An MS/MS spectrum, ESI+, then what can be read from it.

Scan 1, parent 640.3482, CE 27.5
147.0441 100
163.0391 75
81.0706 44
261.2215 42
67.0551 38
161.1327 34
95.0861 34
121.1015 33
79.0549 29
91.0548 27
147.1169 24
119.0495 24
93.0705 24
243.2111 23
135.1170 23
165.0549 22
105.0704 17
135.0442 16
Ion C36H50NO9+, likely [M+NH4]+ of C36H46O9; structure open.
Assigned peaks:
m/z 261.2215 C18H29O+
m/z 243.2111 C18H27+
m/z 165.0549 C9H9O3+
m/z 163.0391 C9H7O3+
m/z 161.1327 C12H17+
m/z 147.1169 C11H15+
m/z 147.0441 C9H7O2+
m/z 135.1170 C10H15+
m/z 135.0442 C8H7O2+
m/z 121.1015 C9H13+
m/z 119.0495 C8H7O+
m/z 105.0704 C8H9+
m/z 95.0861 C7H11+
m/z 93.0705 C7H9+
m/z 91.0548 C7H7+
m/z 81.0706 C6H9+
m/z 79.0549 C6H7+
m/z 67.0551 C5H7+

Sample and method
Study organism: Adiantum capillus-veneris
MS platform: Q Exactive
Study: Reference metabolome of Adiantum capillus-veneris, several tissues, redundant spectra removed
